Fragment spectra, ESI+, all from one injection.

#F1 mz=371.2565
353.247 100 C24H33O2+ (loss of H2O)
371.258 31 precursor
335.237 21 C24H31O+ (loss of 2 H2O)
211.148 20 C16H19+ (loss of C8H16O3)
157.101 14 C12H13+
159.117 13 C12H15+
317.227 13 C24H29+ (loss of 3 H2O)
197.132 10 C15H17+ (loss of C9H18O3)
81.070 10 C6H9+
225.163 10 C17H21+ (loss of C7H14O3)
95.086 9 C7H11+
145.101 9 C11H13+
245.153 9 C16H21O2+ (loss of C8H14O)
252.187 8
105.070 8 C8H9+
101.060 8 C5H9O2+
129.054 8 C6H9O3+
93.070 7 C7H9+
-> The ion is C24H35O3+. Class: Steroids and steroid derivatives. Estimated probability 1.00. RT = 4.4 min

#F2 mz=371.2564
353.247 100 C24H33O2+ (loss of H2O)
371.258 42 precursor
307.241 29 C23H31+ (loss of CH2O2 + H2O)
335.236 22 C24H31O+ (loss of 2 H2O)
325.252 18 C23H33O+ (loss of CH2O2)
197.132 15 C15H17+ (loss of C9H18O3)
243.138 11 C16H19O2+ (loss of C8H16O)
159.117 10 C12H15+
211.148 10 C16H19+ (loss of C8H16O3)
311.201 9 C21H27O2+ (loss of C3H8O)
129.055 8 C6H9O3+
317.226 8 C24H29+ (loss of 3 H2O)
157.101 8 C12H13+
213.163 8 C16H21+ (loss of C8H14O3)
225.163 8 C17H21+ (loss of C7H14O3)
101.060 7 C5H9O2+
147.117 7 C11H15+
95.085 6 C7H11+
-> The ion is C24H35O3+. Class: Steroids and steroid derivatives. Estimated probability 1.00. RT = 4.7 min

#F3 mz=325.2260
86.096 100 C5H12N+
91.054 48 C7H7+ benzyl/tropylium
233.165 42 C14H21N2O+ (loss of C7H8)
325.227 14 precursor
84.081 7 C5H10N+
-> Level 2: Denatonium | C21H29N2O | [M]+ | c1cccc(C[N+](CC)(CC)CC(=O)Nc2c(C)cccc2C)c1. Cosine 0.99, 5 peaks. RT = 4.5 min

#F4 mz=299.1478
135.080 100 C9H11O+ (loss of C6H12O5)
69.034 75 C4H5O+
107.085 39 C8H11+ (loss of C7H12O6)
129.055 36 C6H9O3+ (loss of C9H14O3)
111.044 26 C6H7O2+ (loss of C9H16O4)
83.049 26 C5H7O+
85.028 20 C4H5O2+
147.065 16 C6H11O4+ (loss of C9H12O2)
103.039 8 C4H7O3+ (loss of C11H16O3)
87.044 7 C4H7O2+
57.034 6 C3H5O+
61.029 6 C2H5O2+
99.044 6 C5H7O2+
165.076 5 C6H13O5+ (loss of C9H10O)
119.086 5 C9H11+ (loss of C6H12O6)
299.147 5 precursor
71.049 4 C4H7O+
-> Ion C15H23O6+, likely [M+H]+ of C15H22O6; structure open. Estimated probability 0.98. RT = 3.8 min.
Candidates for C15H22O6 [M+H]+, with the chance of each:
- Cc1ccc(C2OCC(O)C(C(O)C(O)CO)O2)cc1C (14%)
- Cc1ccc(C2OC(CO)C(O)C(C(O)CO)O2)cc1C (11%)
- Cc1ccc(C2OCC(O)C(C(O)C(O)CO)O2)c(C)c1 (5%)
- not listed (70%)

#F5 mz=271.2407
271.242 100 precursor
109.101 28 C8H13+ (loss of C12H18)
161.132 22 C12H17+ (loss of C8H14)
95.086 22 C7H11+ (loss of C13H20)
121.101 19 C9H13+ (loss of C11H18)
147.117 19 C11H15+ (loss of C9H16)
215.179 18 C16H23+ (loss of C4H8)
175.148 18 C13H19+ (loss of C7H12)
81.070 15 C6H9+ (loss of C14H22)
163.148 15 C12H19+ (loss of C8H12)
159.117 15 C12H15+ (loss of C8H16)
123.117 15 C9H15+ (loss of C11H16)
149.133 14 C11H17+ (loss of C9H14)
107.085 14 C8H11+ (loss of C12H20)
201.164 14 C15H21+ (loss of C5H10)
135.117 14 C10H15+ (loss of C10H16)
119.085 13 C9H11+ (loss of C11H20)
187.149 10 C14H19+ (loss of C6H12)
-> The ion is C20H31+. Estimated probability 1.00. RT = 4.4 min

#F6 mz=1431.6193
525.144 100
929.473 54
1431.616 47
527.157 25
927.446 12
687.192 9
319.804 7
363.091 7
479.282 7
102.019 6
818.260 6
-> Unknown. RT = 4.2 min

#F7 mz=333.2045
211.148 100 C16H19+ (loss of C4H10O4)
269.189 75 C19H25O+ (loss of CH2O2 + H2O)
171.117 73 C13H15+ (loss of C7H14O4)
251.179 53 C19H23+ (loss of CH6O4)
287.056 42
137.096 36 C9H13O+ (loss of C11H16O3)
107.085 34 C8H11+
275.164 30 C17H23O3+ (loss of C3H6O)
209.133 29
315.194 28 C20H27O3+ (loss of H2O)
169.101 26 C13H13+ (loss of C7H16O4)
155.086 26 C12H11+ (loss of C8H18O4)
95.086 25 C7H11+
119.086 24 C9H11+
105.070 24 C8H9+
121.101 23 C9H13+
109.101 23 C8H13+
157.102 23 C12H13+ (loss of C8H16O4)
-> The ion is C20H29O4+. Estimated probability 1.00. RT = 3.9 min

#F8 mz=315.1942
315.196 100 precursor
251.179 88 C19H23+ (loss of CH2O2 + H2O)
121.101 83 C9H13+ (loss of C11H14O3)
107.085 63 C8H11+
297.184 54 C20H25O2+ (loss of H2O)
209.133 34 C16H17+ (loss of C4H10O3)
269.189 26 C19H25O+ (loss of CH2O2)
195.117 22 C15H15+ (loss of C5H12O3)
145.101 18 C11H13+ (loss of C9H14O3)
105.070 14 C8H9+
93.070 11 C7H9+
147.117 11 C11H15+ (loss of C9H12O3)
133.101 11 C10H13+ (loss of C10H14O3)
223.148 11 C17H19+ (loss of C3H8O3)
157.101 9 C12H13+ (loss of C8H14O3)
183.117 8 C14H15+ (loss of C6H12O3)
209.117 8
163.112 8
-> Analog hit: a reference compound | CC1(C(=O)O)CCCC2(C)C1CCC13CC(CCC21)C1(CO)OC31 | [M+H-H2O]+ | delta -2.0157 | -H2. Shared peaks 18, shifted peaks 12. That gives C20H27O3+. The scaffold is a hypothesis. RT = 4.0 min

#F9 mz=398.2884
85.028 100 C4H5O2+
398.291 65 precursor
380.279 65 C22H38NO4+ (loss of H2O)
109.101 59 C8H13+
60.081 41 C3H10N+
121.101 40 C9H13+
95.085 34 C7H11+
123.117 20 C9H15+
321.205 19 C19H29O4+ (loss of C3H11NO)
219.173 19 C15H23O+ (loss of C7H17NO4)
81.070 19 C6H9+
107.086 18 C8H11+
177.164 17 C13H21+
135.117 17 C10H15+
201.164 17 C15H21+ (loss of C7H19NO5)
171.065 12 C8H11O4+
69.070 11 C5H9+
137.133 10 C10H17+
-> Lipid: CAR 15:2;O (C22H39NO5, [M+H]+). RT = 4.5 min

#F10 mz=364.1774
221.153 100 C14H21O2+ (loss of C2H9NO4S)
193.159 73 C13H21O+ (loss of C3H9NO5S)
126.022 28 C2H8NO3S+
220.064 25 C8H14NO4S+ (loss of C8H16O2)
232.064 19 C9H14NO4S+ (loss of C7H16O2)
99.080 15 C6H11O+
195.138 14 C12H19O2+ (loss of C4H11NO4S)
239.164 12 C14H23O3+ (loss of C2H7NO3S)
248.095 11 C10H18NO4S+ (loss of C6H12O2)
71.086 10 C5H11+
177.127 9 C12H17O+ (loss of C4H13NO5S)
175.148 9 C13H19+ (loss of C3H11NO6S)
179.143 8 C12H19O+ (loss of C4H11NO5S)
155.107 7 C9H15O2+
123.080 6 C8H11O+
161.133 6 C12H17+
113.060 6 C6H9O2+
137.096 6 C9H13O+
-> Ion C16H30NO6S+, likely [M+H]+ of C16H29NO6S; structure open. Class: Fatty Acyls. Estimated probability 0.92. RT = 3.7 min.
Candidates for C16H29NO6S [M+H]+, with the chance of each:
- CCCCCC(=O)CCC(=O)CCCCC(=O)NCCS(=O)(=O)O (in silico) (15%)
- CCCCCC(=O)CCCC(=O)CCCC(=O)NCCS(=O)(=O)O (in silico) (3%)
- not listed (82%)

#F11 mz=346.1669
126.022 100 C2H8NO3S+
221.153 86 C14H21O2+ (loss of C2H7NO3S)
220.064 45 C8H14NO4S+ (loss of C8H14O)
232.063 44 C9H14NO4S+ (loss of C7H14O)
193.159 42 C13H21O+ (loss of C3H7NO4S)
177.127 40 C12H17O+ (loss of C4H11NO4S)
99.080 37 C6H11O+
71.086 26 C5H11+
248.095 22 C10H18NO4S+ (loss of C6H10O)
175.148 20 C13H19+ (loss of C3H9NO5S)
123.080 19 C8H11O+
204.069 17 C8H14NO3S+ (loss of C8H14O2)
95.086 16 C7H11+
119.085 15 C9H11+
109.102 15 C8H13+
161.132 14 C12H17+ (loss of C4H11NO5S)
179.143 13 C12H19O+ (loss of C4H9NO4S)
137.096 13 C9H13O+
-> The ion is C16H28NO5S+. Estimated probability 0.99. RT = 3.7 min

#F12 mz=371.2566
353.247 100 C24H33O2+ (loss of H2O)
371.257 67 precursor
181.122 28 C11H17O2+ (loss of C13H18O)
189.127 28 C13H17O+ (loss of C11H18O2)
211.148 24 C16H19+ (loss of C8H16O3)
159.117 23 C12H15+
335.236 20 C24H31O+ (loss of 2 H2O)
163.112 19 C11H15O+
129.055 18 C6H9O3+
121.101 17 C9H13+
101.060 16 C5H9O2+
197.133 15 C15H17+ (loss of C9H18O3)
171.116 14 C13H15+
157.101 14 C12H13+
145.101 13 C11H13+
147.116 13 C11H15+
111.044 12 C6H7O2+
245.153 12 C16H21O2+ (loss of C8H14O)
-> The ion is C24H35O3+. Class: Steroids and steroid derivatives. Estimated probability 1.00. RT = 4.2 min

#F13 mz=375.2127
357.203 100 C20H30NaO4+ (loss of H2O)
375.214 97 precursor
339.191 17
231.138 9 C15H19O2+ (loss of C5H13NaO3)
277.143 6 C16H21O4+ (loss of C4H11NaO)
-> Ion C20H32NaO5+, likely [M+Na]+ of C20H32O5; structure open. Estimated probability 0.98. RT = 4.4 min.
Candidates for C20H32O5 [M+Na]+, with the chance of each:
- PGI2, CCCCCC(O)C=CC1C(O)CC2OC(=CCCCC(=O)O)CC21 (22%)
- 15-keto Prostaglandin E1, CCCCCC(=O)C=CC1C(O)CC(=O)C1CCCCCCC(=O)O (21%)
- Prostaglandin H2, CCCCCC(O)C=CC1C2CC(OO2)C1CC=CCCCC(=O)O (4%)
- not listed (53%)

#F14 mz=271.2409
271.241 100 precursor
109.101 25 C8H13+ (loss of C12H18)
161.132 23 C12H17+ (loss of C8H14)
215.179 22 C16H23+ (loss of C4H8)
95.085 19 C7H11+ (loss of C13H20)
149.132 16 C11H17+ (loss of C9H14)
201.164 15 C15H21+ (loss of C5H10)
81.070 15 C6H9+ (loss of C14H22)
121.101 15 C9H13+ (loss of C11H18)
147.117 14 C11H15+ (loss of C9H16)
175.148 14 C13H19+ (loss of C7H12)
163.148 14 C12H19+ (loss of C8H12)
107.086 13 C8H11+ (loss of C12H20)
133.101 13 C10H13+ (loss of C10H18)
123.117 13 C9H15+ (loss of C11H16)
119.085 10 C9H11+ (loss of C11H20)
189.164 8 C14H21+ (loss of C6H10)
173.133 8 C13H17+ (loss of C7H14)
-> The ion is C20H31+. Estimated probability 1.00. RT = 4.2 min

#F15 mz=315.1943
315.198 100 precursor
251.179 100 C19H23+ (loss of CH2O2 + H2O)
121.101 77 C9H13+ (loss of C11H14O3)
107.085 56 C8H11+
297.186 45 C20H25O2+ (loss of H2O)
209.133 33 C16H17+ (loss of C4H10O3)
145.101 28 C11H13+ (loss of C9H14O3)
269.189 27 C19H25O+ (loss of CH2O2)
195.117 22 C15H15+ (loss of C5H12O3)
105.070 22 C8H9+
147.117 21 C11H15+ (loss of C9H12O3)
133.101 19 C10H13+ (loss of C10H14O3)
93.070 16 C7H9+
95.086 12 C7H11+
163.111 10 C11H15O+ (loss of C9H12O2)
119.086 8 C9H11+ (loss of C11H16O3)
171.116 8 C13H15+ (loss of C7H12O3)
157.101 8 C12H13+ (loss of C8H14O3)
-> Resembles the [M+H-H2O]+ spectrum of a known compound (C=C1CCC2C(C)(C(=O)O)CCCC2(C)C1CCC(=CCO)CO, m/z 319.2268); the precursor differs by -H4. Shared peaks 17, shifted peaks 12. Ion formula C20H27O3+. Treat the relationship as a lead only. RT = 3.7 min

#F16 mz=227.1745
86.096 100 C5H12N+ (loss of C7H11NO2)
227.175 59 precursor
182.154 40 C11H20NO+ (loss of CH3NO)
199.180 19 C11H23N2O+ (loss of CO)
114.091 12 C6H12NO+ (loss of C6H11NO)
154.159 12 C10H20N+ (loss of C2H3NO2)
-> Ion C12H23N2O2+, likely [M+H]+ of C12H22N2O2; structure open. Class: Carboxylic acids and derivatives. Estimated probability 0.97. RT = 4.3 min.
Candidates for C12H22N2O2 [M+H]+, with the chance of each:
- Cyclo(L-leucyl-leucyl), CC(C)CC1NC(=O)C(CC(C)C)NC1=O (51%)
- Cyclo-(Leu-Ile), CCC(C)C1N=C(O)C(CC(C)C)N=C1O (4%)
- not listed (45%)

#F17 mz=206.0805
188.070 100 C11H10NO2+ (loss of H2O)
160.076 98 C10H10NO+ (loss of CH2O2)
206.081 75 precursor
146.060 53 C9H8NO+ (loss of C2H4O2)
118.065 52 C8H8N+ (piece *c1c[nH]c2ccccc12)
130.065 47 C9H8N+ indolylmethyl (quinolinium)
170.060 26 C11H8NO+ (loss of 2 H2O)
123.955 12
144.081 11 C10H10N+ (loss of CH2O3)
132.081 11 C9H10N+ (piece *Cc1c[nH]c2ccccc12)
164.038 5
-> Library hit: Indolelactic acid; C11H11NO3; [M+H]+; [nH]1cc(CC(O)C(=O)O)c2ccccc12. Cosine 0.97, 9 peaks. RT = 3.7 min

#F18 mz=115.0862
115.087 100 precursor
58.065 21 C3H8N+ (loss of C2H3NO)
87.092 14 C4H11N2+ (loss of CO)
56.050 3 C3H6N+ (loss of C2H5NO)
-> The ion is C5H11N2O+. Possibly formed in the source. Estimated probability 1.00. RT = 4.4 min

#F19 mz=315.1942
315.196 100 precursor
269.190 76 C19H25O+ (loss of CH2O2)
251.179 64 C19H23+ (loss of CH2O2 + H2O)
297.185 40 C20H25O2+ (loss of H2O)
121.101 29 C9H13+ (loss of C11H14O3)
107.086 28 C8H11+
147.080 24 C10H11O+ (loss of C10H16O2)
131.086 23 C10H11+ (loss of C10H16O3)
193.123 20 C12H17O2+ (loss of C8H10O)
145.101 20 C11H13+ (loss of C9H14O3)
209.132 19 C16H17+ (loss of C4H10O3)
253.195 19
195.116 18 C15H15+ (loss of C5H12O3)
147.117 17 C11H15+ (loss of C9H12O3)
267.080 17
161.133 14 C12H17+ (loss of C8H10O3)
187.112 14 C13H15O+ (loss of C7H12O2)
109.101 14 C8H13+
-> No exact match. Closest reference: a known compound, C=C1CCC2C(C)(C(=O)O)CCCC2(C)C1CCC(=CCO)CO ([M+H-H2O]+ 319.2268), shifted by -4.0313 (-H4). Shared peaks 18, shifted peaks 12. Ion formula C20H27O3+. Treat the relationship as a lead only. RT = 4.1 min

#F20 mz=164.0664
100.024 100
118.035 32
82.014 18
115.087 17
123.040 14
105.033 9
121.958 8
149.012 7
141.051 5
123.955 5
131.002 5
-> Unknown. RT = 4.4 min

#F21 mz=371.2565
353.247 100 C24H33O2+ (loss of H2O)
371.258 50 precursor
211.148 24 C16H19+ (loss of C8H16O3)
157.101 20 C12H13+
335.237 17 C24H31O+ (loss of 2 H2O)
159.117 16 C12H15+
311.200 16 C21H27O2+ (loss of C3H8O)
197.132 16 C15H17+ (loss of C9H18O3)
129.055 15 C6H9O3+
225.164 13 C17H21+ (loss of C7H14O3)
145.101 13 C11H13+
101.060 10 C5H9O2+
81.070 10 C6H9+
317.225 9
185.133 9 C14H17+ (loss of C10H18O3)
111.044 9 C6H7O2+
183.116 8 C14H15+ (loss of C10H20O3)
199.149 8 C15H19+ (loss of C9H16O3)
-> The ion is C24H35O3+. Class: Steroids and steroid derivatives. Estimated probability 1.00. RT = 4.0 min

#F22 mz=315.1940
147.080 100 C10H11O+ (loss of C10H16O2)
315.194 81 precursor
269.190 20 C19H25O+ (loss of CH2O2)
163.112 9 C11H15O+ (loss of C9H12O2)
161.096 9 C11H13O+ (loss of C9H14O2)
121.101 8 C9H13+ (loss of C11H14O3)
187.112 8 C13H15O+ (loss of C7H12O2)
109.101 7 C8H13+
145.101 6 C11H13+ (loss of C9H14O3)
149.096 6 C10H13O+ (loss of C10H14O2)
251.179 5 C19H23+ (loss of CH2O2 + H2O)
147.116 5 C11H15+ (loss of C9H12O3)
95.085 5 C7H11+
133.101 5 C10H13+ (loss of C10H14O3)
211.148 4 C16H19+ (loss of C4H8O3)
-> The ion is C20H27O3+. Estimated probability 1.00. RT = 4.6 min

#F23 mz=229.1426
155.107 100 C9H15O2+ (loss of C3H6O2)
95.085 73 C7H11+ (loss of C5H10O4)
229.143 39 precursor
109.101 38 C8H13+ (loss of C4H8O4)
137.096 37 C9H13O+ (loss of C3H8O3)
119.085 30 C9H11+ (loss of C3H10O4)
93.070 16 C7H9+ (loss of C5H12O4)
85.028 13 C4H5O2+ (loss of C8H16O2)
164.985 13
57.034 9 C3H5O+ (loss of C9H16O3)
67.054 9 C5H7+ (loss of C7H14O4)
209.060 8
113.060 7 C6H9O2+ (loss of C6H12O2)
101.060 6 C5H9O2+ (loss of C7H12O2)
69.034 6 C4H5O+ (loss of C8H16O3)
71.049 5 C4H7O+ (loss of C8H14O3)
55.055 5 C4H7+ (loss of C8H14O4)
188.000 5
-> Ion C12H21O4+, likely [M+H]+ of C12H20O4; structure open. Estimated probability 0.94. RT = 4.7 min

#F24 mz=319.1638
148.076 100 C9H10NO+ (loss of C8H13NO3)
166.086 88 C9H12NO2+ (loss of C8H11NO2)
194.081 70 C10H12NO3+ (loss of C7H11NO)
273.159 23 C16H21N2O2+ (loss of CH2O2)
245.096 9
124.076 6 C7H10NO+ (loss of C10H13NO3)
262.095 5
213.079 5
301.154 5 C17H21N2O3+ (loss of H2O)
231.090 5
231.150 5 C14H19N2O+ (loss of C3H4O3)
-> Ion C17H23N2O4+, likely [M+H]+ of C17H22N2O4; structure open. Estimated probability 0.94. RT = 4.1 min

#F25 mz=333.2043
269.190 100 C19H25O+ (loss of CH2O2 + H2O)
333.205 79 precursor
257.190 72 C18H25O+ (loss of C2H4O3)
287.200 69 C19H27O2+ (loss of CH2O2)
297.185 56 C20H25O2+ (loss of 2 H2O)
303.194 52
315.197 49
239.179 48 C18H23+ (loss of C2H6O4)
251.180 40 C19H23+ (loss of CH6O4)
314.174 31
211.148 30 C16H19+ (loss of C4H10O4)
175.112 25 C12H15O+ (loss of C8H14O3)
95.085 22 C7H11+
107.086 21 C8H11+
165.091 15 C10H13O2+ (loss of C10H16O2)
109.101 15 C8H13+
121.101 14 C9H13+
285.185 12 C19H25O2+ (loss of CH4O2)
-> The ion is C20H29O4+. Estimated probability 1.00. RT = 4.5 min

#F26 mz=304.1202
201.082 100
165.091 50 C10H13O2+ (loss of C3H9NO3S)
181.068 49 C10H13OS+ (loss of C3H9NO4)
111.044 30 C6H7O2+ (loss of C7H15NO3S)
97.065 27 C6H9O+
286.110 25 C13H20NO4S+ (loss of H2O)
180.102 24 C10H14NO2+ (loss of C3H8O3S)
88.039 23 C3H6NO2+
159.035 23
113.060 21 C6H9O2+ (loss of C7H13NO3S)
222.094 20 C12H16NOS+ (loss of CH6O4)
155.016 19 C7H7O2S+ (loss of C6H15NO3)
123.044 18 C7H7O2+ (loss of C6H15NO3S)
164.107 17 C10H14NO+ (loss of C3H8O4S)
179.052 16 C10H11OS+ (loss of C3H11NO4)
151.021 16 C8H7OS+ (loss of C5H15NO4)
182.118 16 C10H16NO2+ (loss of C3H6O3S)
151.057 14 C9H11S+ (loss of C4H11NO5)
-> The ion is C13H22NO5S+. Estimated probability 0.99. RT = 3.5 min

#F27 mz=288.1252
166.123 100 C10H16NO+ (loss of C3H6O3S)
99.080 83 C6H11O+ (loss of C7H11NO3S)
183.084 73 C10H15OS+ (loss of C3H7NO3)
167.107 65 C10H15O2+ (loss of C3H7NO2S)
184.133 64 C10H18NO2+ (loss of C3H4O2S)
288.125 40 precursor
71.086 36 C5H11+
202.090 22 C9H16NO2S+ (loss of C4H6O2)
88.039 22 C3H6NO2+
224.111 21 C12H18NOS+ (loss of CH2O2 + H2O)
139.021 18 C7H7OS+ (loss of C6H15NO3)
119.086 16 C9H11+ (loss of C4H11NO4S)
96.044 13 C5H6NO+ (loss of C8H16O3S)
115.057 12 C6H11S+ (loss of C7H11NO4)
242.120 12 C12H20NO2S+ (loss of CH2O2)
181.068 11 C10H13OS+ (loss of C3H9NO3)
184.168 10
252.105 10 C13H18NO2S+ (loss of 2 H2O)
-> The ion is C13H22NO4S+. Class: Carboxylic acids and derivatives. Estimated probability 0.95. RT = 3.9 min

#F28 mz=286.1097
151.058 100 C9H11S+ (loss of C4H9NO4)
165.091 21 C10H13O2+ (loss of C3H7NO2S)
119.086 14 C9H11+ (loss of C4H9NO4S)
197.063 12 C10H13O2S+ (loss of C3H7NO2)
286.110 8 precursor
179.052 8 C10H11OS+ (loss of C3H9NO3)
88.039 7 C3H6NO2+ (loss of C10H14O2S)
137.096 6 C9H13O+ (loss of C4H7NO3S)
164.107 6 C10H14NO+ (loss of C3H6O3S)
147.080 5 C10H11O+ (loss of C3H9NO3S)
181.068 5 C10H13OS+ (loss of C3H7NO3)
95.013 5 C5H3O2+ (loss of C8H17NO2S)
111.044 4 C6H7O2+ (loss of C7H13NO2S)
-> Tentative composition C13H20NO4S+. Estimated probability 0.80. RT = 3.7 min

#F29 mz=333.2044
333.205 100 precursor
315.196 82 C20H27O3+ (loss of H2O)
126.022 76
287.201 64 C19H27O2+ (loss of CH2O2)
269.190 64 C19H25O+ (loss of CH2O2 + H2O)
257.165 33
95.085 22 C7H11+
251.179 21 C19H23+ (loss of CH6O4)
314.175 20
119.086 19 C9H11+
245.154 19 C16H21O2+ (loss of C4H8O2)
147.080 19 C10H11O+ (loss of C10H18O3)
81.070 17 C6H9+
231.137 17 C15H19O2+ (loss of C5H10O2)
193.123 16 C12H17O2+ (loss of C8H12O2)
241.195 15 C18H25+ (loss of C2H4O4)
107.086 10 C8H11+
133.101 9 C10H13+
-> Ion C20H29O4+, likely [M+H]+ of C20H28O4; structure open. Estimated probability 0.92. RT = 4.6 min.
Candidates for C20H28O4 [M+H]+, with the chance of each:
- C=C1C(=O)C23CCC4C(C)(C(=O)O)CCCC4(C)C2CCC1(O)C3 (6%)
- 9-Hydroxy-15-oxokaur-16-en-19-oic acid, C=C1C(=O)C23CCC4C(C)(C(=O)O)CCCC4(C)C2(O)CCC1C3 (6%)
- C=C1C(=O)C23CCC4C(C)(C(=O)O)CCCC4(C)C2C(O)CC1C3 (5%)
- not listed (83%)

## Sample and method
Sample origin: Nasua nasua
MS platform: Q Exactive
Material: feces
Extract: 50% methanol
Method: LC-MS/MS, Q Exactive, DDA
Title: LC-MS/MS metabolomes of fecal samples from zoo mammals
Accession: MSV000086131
